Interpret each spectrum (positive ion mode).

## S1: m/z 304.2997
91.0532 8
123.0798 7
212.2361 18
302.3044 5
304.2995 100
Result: Ion formula C21H38N+; adduct and structure open. Likely class: Benzene and substituted derivatives. Elutes at 6.7 min.
Peaks: 91.0532 C7H7+; 212.2361 C14H30N+ (C7H8 lost); 304.2995 C21H38N+ precursor

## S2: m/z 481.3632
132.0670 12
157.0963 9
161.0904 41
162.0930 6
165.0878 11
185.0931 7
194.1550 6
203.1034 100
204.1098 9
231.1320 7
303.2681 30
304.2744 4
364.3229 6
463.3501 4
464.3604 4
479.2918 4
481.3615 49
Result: Ion formula C27H49N2O5+; adduct and structure open. Another ion of the same compound would help confirm this. Elutes at 6.7 min.
Peaks: 157.0963 C7H13N2O2+; 165.0878 C5H13N2O4+; 203.1034 C8H15N2O4+; 303.2681 C21H35O+ (C6H14N2O4 lost); 481.3615 C27H49N2O5+ precursor

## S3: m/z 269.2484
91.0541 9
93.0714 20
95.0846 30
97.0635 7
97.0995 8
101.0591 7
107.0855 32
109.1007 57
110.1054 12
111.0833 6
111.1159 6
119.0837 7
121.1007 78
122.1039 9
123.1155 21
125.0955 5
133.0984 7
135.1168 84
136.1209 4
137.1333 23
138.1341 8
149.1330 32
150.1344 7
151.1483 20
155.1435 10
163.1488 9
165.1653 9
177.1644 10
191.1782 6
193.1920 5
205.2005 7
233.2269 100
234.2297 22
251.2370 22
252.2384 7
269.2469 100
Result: Ion formula C17H33O2+; adduct and structure open. Elutes at 6.8 min.
Peaks: 91.0541 C7H7+ (C10H26O2 lost); 95.0846 C7H11+ (C10H22O2 lost); 101.0591 C5H9O2+ (C12H24 lost); 107.0855 C8H11+ (C9H22O2 lost); 109.1007 C8H13+ (C9H20O2 lost); 111.1159 C8H15+ (C9H18O2 lost); 121.1007 C9H13+ (C8H20O2 lost); 125.0955 C8H13O+ (C9H20O lost); 135.1168 C10H15+ (C7H18O2 lost); 137.1333 C10H17+ (C7H16O2 lost); 151.1483 C11H19+ (C6H14O2 lost); 155.1435 C10H19O+ (C7H14O lost); 233.2269 C17H29+ (2 H2O lost); 251.2370 C17H31O+ (H2O lost); 269.2469 C17H33O2+ precursor

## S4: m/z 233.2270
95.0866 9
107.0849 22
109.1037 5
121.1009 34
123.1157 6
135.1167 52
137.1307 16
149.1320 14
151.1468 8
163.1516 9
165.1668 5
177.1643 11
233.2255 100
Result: Ion formula C17H29+; adduct and structure open. Elutes at 6.8 min.
Peaks: 107.0849 C8H11+ (C9H18 lost); 121.1009 C9H13+ (C8H16 lost); 135.1167 C10H15+ (C7H14 lost); 149.1320 C11H17+ (C6H12 lost); 177.1643 C13H21+ (C4H8 lost); 233.2255 C17H29+ precursor
Structure candidates for C17H30O [M+H-H2O]+, most likely first: 0.13 heptadeca-7,9,12-trien-6-ol, CCCCC=CCC=CC=CC(O)CCCCC; 0.04 C=CCCCCCC(O)C=CC=CCCCCC (in silico); 0.83 other

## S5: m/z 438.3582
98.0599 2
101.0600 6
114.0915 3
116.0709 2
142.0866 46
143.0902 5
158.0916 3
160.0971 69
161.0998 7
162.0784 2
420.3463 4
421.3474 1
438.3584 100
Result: Likely formula C26H47NO4 ([M+H]+, ion C26H48NO4+). Elutes at 6.9 min.
Peaks: 101.0600 C5H9O2+; 114.0915 C6H12NO+; 142.0866 C7H12NO2+; 160.0971 C7H14NO3+; 420.3463 C26H46NO3+ (H2O lost); 438.3584 C26H48NO4+ precursor

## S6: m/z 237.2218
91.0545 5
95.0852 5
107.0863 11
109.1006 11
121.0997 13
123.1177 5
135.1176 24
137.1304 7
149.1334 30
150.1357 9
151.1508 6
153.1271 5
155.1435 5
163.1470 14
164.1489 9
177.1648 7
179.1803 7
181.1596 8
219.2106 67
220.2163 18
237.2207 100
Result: Ion formula C16H29O+; adduct and structure open. Another ion of the same compound would help confirm this. Elutes at 6.9 min.
Peaks: 91.0545 C7H7+ (C9H22O lost); 95.0852 C7H11+ (C9H18O lost); 107.0863 C8H11+ (C8H18O lost); 109.1006 C8H13+ (C8H16O lost); 123.1177 C9H15+ (C7H14O lost); 135.1176 C10H15+ (C6H14O lost); 149.1334 C11H17+ (C5H12O lost); 153.1271 C10H17O+ (C6H12 lost); 155.1435 C10H19O+ (C6H10 lost); 179.1803 C13H23+ (C3H6O lost); 219.2106 C16H27+ (H2O lost); 237.2207 C16H29O+ precursor

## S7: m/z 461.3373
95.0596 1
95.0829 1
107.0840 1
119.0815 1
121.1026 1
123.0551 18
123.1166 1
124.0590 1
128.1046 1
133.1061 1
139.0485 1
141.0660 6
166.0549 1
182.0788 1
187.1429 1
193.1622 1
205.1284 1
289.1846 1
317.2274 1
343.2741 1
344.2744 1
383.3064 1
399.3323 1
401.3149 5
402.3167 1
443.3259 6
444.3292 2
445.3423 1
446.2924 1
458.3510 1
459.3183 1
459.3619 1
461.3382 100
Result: Ion formula C27H45N2O4+; adduct and structure open. Elutes at 6.9 min.
Peaks: 95.0596 C5H7N2+; 119.0815 C4H11N2O2+; 123.0551 C6H7N2O+; 123.1166 C9H15+; 141.0660 C6H9N2O2+; 343.2741 C22H35N2O+ (C5H10O3 lost); 401.3149 C25H41N2O2+ (C2H4O2 lost); 443.3259 C27H43N2O3+ (H2O lost); 461.3382 C27H45N2O4+ precursor

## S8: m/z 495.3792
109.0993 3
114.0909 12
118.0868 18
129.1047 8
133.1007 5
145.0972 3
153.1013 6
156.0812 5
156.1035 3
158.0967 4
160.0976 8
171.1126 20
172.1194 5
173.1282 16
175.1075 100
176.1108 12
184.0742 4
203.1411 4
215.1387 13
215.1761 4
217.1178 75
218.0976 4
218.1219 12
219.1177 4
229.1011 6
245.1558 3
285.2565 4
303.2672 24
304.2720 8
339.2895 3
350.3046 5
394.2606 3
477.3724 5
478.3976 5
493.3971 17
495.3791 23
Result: Tentative composition C28H51N2O5+. Elutes at 7.2 min.
Peaks: 114.0909 C6H12NO+; 118.0868 C5H12NO2+; 133.1007 C10H13+; 153.1013 C8H13N2O+; 156.0812 C11H10N+; 158.0967 C11H12N+; 160.0976 C7H14NO3+; 171.1126 C8H15N2O2+; 173.1282 C8H17N2O2+; 175.1075 C7H15N2O3+; 215.1387 C10H19N2O3+; 217.1178 C9H17N2O4+; 229.1011 C18H13+; 285.2565 C21H33+; 303.2672 C21H35O+ (C7H16N2O4 lost); 350.3046 C22H40NO2+ (C6H11NO3 lost); 495.3791 C28H51N2O5+ precursor

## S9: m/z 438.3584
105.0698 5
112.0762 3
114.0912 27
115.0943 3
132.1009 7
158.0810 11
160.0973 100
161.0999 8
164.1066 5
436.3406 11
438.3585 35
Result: Likely formula C26H47NO4 ([M+H]+, ion C26H48NO4+). Elutes at 7.3 min.
Peaks: 105.0698 C8H9+; 114.0912 C6H12NO+; 132.1009 C6H14NO2+; 158.0810 C7H12NO3+; 160.0973 C7H14NO3+; 164.1066 C10H14NO+; 438.3585 C26H48NO4+ precursor

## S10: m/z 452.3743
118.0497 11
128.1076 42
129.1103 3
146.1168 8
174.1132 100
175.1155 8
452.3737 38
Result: Level 4: C27H50NO4+. Elutes at 7.6 min.
Peaks: 118.0497 C4H8NO3+; 128.1076 C7H14NO+; 146.1168 C7H16NO2+; 174.1132 C8H16NO3+; 452.3737 C27H50NO4+ precursor

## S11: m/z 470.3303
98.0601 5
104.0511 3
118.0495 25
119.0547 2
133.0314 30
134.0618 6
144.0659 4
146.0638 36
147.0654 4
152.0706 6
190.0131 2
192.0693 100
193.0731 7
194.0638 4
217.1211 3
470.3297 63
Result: Tentative composition C26H48NO4S+. Elutes at 7.6 min.
Peaks: 98.0601 C5H8NO+; 118.0495 C4H8NO3+; 133.0314 C5H9O2S+; 146.0638 C6H12NOS+; 152.0706 C8H10NO2+; 192.0693 C7H14NO3S+; 194.0638 C10H12NOS+; 470.3297 C26H48NO4S+ precursor

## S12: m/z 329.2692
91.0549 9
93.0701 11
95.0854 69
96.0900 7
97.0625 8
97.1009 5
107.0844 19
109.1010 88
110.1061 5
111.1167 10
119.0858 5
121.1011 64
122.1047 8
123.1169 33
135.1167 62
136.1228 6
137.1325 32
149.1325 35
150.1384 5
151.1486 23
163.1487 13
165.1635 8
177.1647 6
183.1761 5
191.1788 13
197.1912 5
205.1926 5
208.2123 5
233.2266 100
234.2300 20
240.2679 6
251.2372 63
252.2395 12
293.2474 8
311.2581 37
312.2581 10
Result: Likely formula C19H36O4 ([M+H]+, ion C19H37O4+). Likely class: Fatty Acyls. Elutes at 7.7 min.
Peaks: 91.0549 C7H7+; 93.0701 C7H9+; 95.0854 C7H11+; 97.1009 C7H13+; 109.1010 C8H13+; 111.1167 C8H15+; 119.0858 C9H11+; 121.1011 C9H13+; 123.1169 C9H15+; 135.1167 C10H15+ (C9H22O4 lost); 137.1325 C10H17+ (C9H20O4 lost); 149.1325 C11H17+ (C8H20O4 lost); 151.1486 C11H19+ (C8H18O4 lost); 163.1487 C12H19+ (C7H18O4 lost); 165.1635 C12H21+ (C7H16O4 lost); 233.2266 C17H29+ (C2H8O4 lost); 251.2372 C17H31O+ (C2H6O3 lost); 293.2474 C19H33O2+ (2 H2O lost); 311.2581 C19H35O3+ (H2O lost)

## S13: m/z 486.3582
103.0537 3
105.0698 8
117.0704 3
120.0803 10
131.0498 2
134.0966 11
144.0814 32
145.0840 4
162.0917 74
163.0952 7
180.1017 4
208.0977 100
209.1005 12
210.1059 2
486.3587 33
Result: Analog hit: FA 19:1 amide of phenylalanine | [M+H]+ | delta +42.0106 | +C2H2O. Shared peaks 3, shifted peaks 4. Formula C30H47NO4, [M+H]+. The formula is firmer than the structure. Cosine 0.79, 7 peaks. Elutes at 7.9 min.
Peaks: 103.0537 C8H7+; 120.0803 C8H10N+; 131.0498 C9H7O+; 162.0917 C10H12NO+; 208.0977 C11H14NO3+; 486.3587 C30H48NO4+ precursor

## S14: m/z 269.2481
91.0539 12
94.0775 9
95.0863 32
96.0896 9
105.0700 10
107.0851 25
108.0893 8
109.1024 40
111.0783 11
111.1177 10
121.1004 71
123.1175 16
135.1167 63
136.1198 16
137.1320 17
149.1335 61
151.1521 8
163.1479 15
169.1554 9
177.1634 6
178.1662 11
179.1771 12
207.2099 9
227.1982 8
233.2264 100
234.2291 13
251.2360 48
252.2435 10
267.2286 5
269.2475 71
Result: Ion formula C17H33O2+; adduct and structure open. Elutes at 8.0 min.
Peaks: 91.0539 C7H7+ (C10H26O2 lost); 95.0863 C7H11+ (C10H22O2 lost); 105.0700 C8H9+ (C9H24O2 lost); 107.0851 C8H11+ (C9H22O2 lost); 111.1177 C8H15+ (C9H18O2 lost); 121.1004 C9H13+ (C8H20O2 lost); 123.1175 C9H15+ (C8H18O2 lost); 135.1167 C10H15+ (C7H18O2 lost); 137.1320 C10H17+ (C7H16O2 lost); 207.2099 C15H27+ (C2H6O2 lost); 233.2264 C17H29+ (2 H2O lost); 251.2360 C17H31O+ (H2O lost); 269.2475 C17H33O2+ precursor

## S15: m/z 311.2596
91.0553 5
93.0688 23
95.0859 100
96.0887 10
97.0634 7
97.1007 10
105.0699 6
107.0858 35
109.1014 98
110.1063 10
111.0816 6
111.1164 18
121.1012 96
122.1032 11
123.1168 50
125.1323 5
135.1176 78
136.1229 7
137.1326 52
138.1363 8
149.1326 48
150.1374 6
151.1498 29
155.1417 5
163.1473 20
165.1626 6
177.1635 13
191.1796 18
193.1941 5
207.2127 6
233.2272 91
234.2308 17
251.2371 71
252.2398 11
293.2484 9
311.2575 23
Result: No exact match. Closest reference: Avocadene 2-acetate, C=CCCCCCCCCCCCC(O)CC(CO)OC(C)=O ([M+H]+ 329.2686), shifted by -18.0106 (-H2O). 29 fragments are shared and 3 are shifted. That gives C19H35O3+. Reads as water lost: an anhydro form, or an in-source dehydration ion of the same compound. The link is tentative. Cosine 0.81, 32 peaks. Elutes at 8.1 min.
Peaks: 95.0859 C7H11+; 97.1007 C7H13+; 105.0699 C8H9+; 107.0858 C8H11+; 109.1014 C8H13+; 111.1164 C8H15+; 121.1012 C9H13+ (C10H22O3 lost); 123.1168 C9H15+ (C10H20O3 lost); 135.1176 C10H15+ (C9H20O3 lost); 137.1326 C10H17+ (C9H18O3 lost); 149.1326 C11H17+ (C8H18O3 lost); 163.1473 C12H19+ (C7H16O3 lost); 177.1635 C13H21+ (C6H14O3 lost); 191.1796 C14H23+ (C5H12O3 lost); 193.1941 C14H25+ (C5H10O3 lost); 233.2272 C17H29+ (C2H6O3 lost); 251.2371 C17H31O+ (C2H4O2 lost); 311.2575 C19H35O3+ precursor

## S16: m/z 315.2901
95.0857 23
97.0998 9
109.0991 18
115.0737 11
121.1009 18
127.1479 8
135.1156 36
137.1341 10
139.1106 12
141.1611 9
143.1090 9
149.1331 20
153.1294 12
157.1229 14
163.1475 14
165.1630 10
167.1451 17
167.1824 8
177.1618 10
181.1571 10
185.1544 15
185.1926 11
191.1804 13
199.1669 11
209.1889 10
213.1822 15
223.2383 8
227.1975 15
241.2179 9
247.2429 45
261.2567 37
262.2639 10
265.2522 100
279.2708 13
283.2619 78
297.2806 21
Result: Likely formula C19H38O3 ([M+H]+, ion C19H39O3+). Likely class: Fatty Acyls. Elutes at 8.1 min.
Peaks: 95.0857 C7H11+; 121.1009 C9H13+ (C10H26O3 lost); 127.1479 C9H19+ (C10H20O3 lost); 149.1331 C11H17+ (C8H22O3 lost); 157.1229 C9H17O2+ (C10H22O lost); 163.1475 C12H19+ (C7H20O3 lost); 165.1630 C12H21+ (C7H18O3 lost); 185.1544 C11H21O2+ (C8H18O lost); 247.2429 C18H31+ (CH8O3 lost); 261.2567 C19H33+ (3 H2O lost); 265.2522 C18H33O+ (CH6O2 lost); 283.2619 C18H35O2+ (CH4O lost)

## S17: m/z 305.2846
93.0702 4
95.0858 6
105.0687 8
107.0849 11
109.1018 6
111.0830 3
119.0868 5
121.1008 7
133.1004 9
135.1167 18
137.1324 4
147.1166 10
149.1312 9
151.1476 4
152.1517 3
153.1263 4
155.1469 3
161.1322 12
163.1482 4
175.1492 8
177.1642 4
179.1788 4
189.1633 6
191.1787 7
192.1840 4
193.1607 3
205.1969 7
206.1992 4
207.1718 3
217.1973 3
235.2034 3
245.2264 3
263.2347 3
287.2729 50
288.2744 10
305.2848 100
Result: Ion formula C21H37O+; adduct and structure open. Elutes at 8.3 min.
Peaks: 93.0702 C7H9+; 95.0858 C7H11+; 107.0849 C8H11+ (C13H26O lost); 109.1018 C8H13+ (C13H24O lost); 121.1008 C9H13+ (C12H24O lost); 133.1004 C10H13+ (C11H24O lost); 135.1167 C10H15+ (C11H22O lost); 137.1324 C10H17+ (C11H20O lost); 147.1166 C11H15+ (C10H22O lost); 151.1476 C11H19+ (C10H18O lost); 161.1322 C12H17+ (C9H20O lost); 163.1482 C12H19+ (C9H18O lost); 177.1642 C13H21+ (C8H16O lost); 179.1788 C13H23+ (C8H14O lost); 189.1633 C14H21+ (C7H16O lost); 191.1787 C14H23+ (C7H14O lost); 245.2264 C18H29+ (C3H8O lost); 287.2729 C21H35+ (H2O lost); 305.2848 C21H37O+ precursor

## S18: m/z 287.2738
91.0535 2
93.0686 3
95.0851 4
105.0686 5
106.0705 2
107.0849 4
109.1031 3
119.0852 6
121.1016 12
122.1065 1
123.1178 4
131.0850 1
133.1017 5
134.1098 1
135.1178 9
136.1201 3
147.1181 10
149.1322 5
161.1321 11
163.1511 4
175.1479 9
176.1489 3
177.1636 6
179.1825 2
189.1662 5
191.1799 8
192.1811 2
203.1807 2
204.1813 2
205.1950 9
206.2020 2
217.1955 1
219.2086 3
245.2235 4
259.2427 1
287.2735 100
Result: Ion formula C21H35+; adduct and structure open. Elutes at 8.3 min.
Peaks: 91.0535 C7H7+ (C14H28 lost); 95.0851 C7H11+ (C14H24 lost); 107.0849 C8H11+ (C13H24 lost); 119.0852 C9H11+ (C12H24 lost); 121.1016 C9H13+ (C12H22 lost); 131.0850 C10H11+ (C11H24 lost); 133.1017 C10H13+ (C11H22 lost); 134.1098 C10H14+•; 149.1322 C11H17+ (C10H18 lost); 161.1321 C12H17+ (C9H18 lost); 175.1479 C13H19+ (C8H16 lost); 177.1636 C13H21+ (C8H14 lost); 191.1799 C14H23+ (C7H12 lost); 205.1950 C15H25+ (C6H10 lost); 217.1955 C16H25+ (C5H10 lost); 259.2427 C19H31+ (C2H4 lost); 287.2735 C21H35+ precursor

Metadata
Species: Homo sapiens
MS platform: maXis
Study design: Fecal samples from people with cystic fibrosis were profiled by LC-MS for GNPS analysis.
Material: feces
Clinical group: cystic fibrosis
Project: CF Fecal study
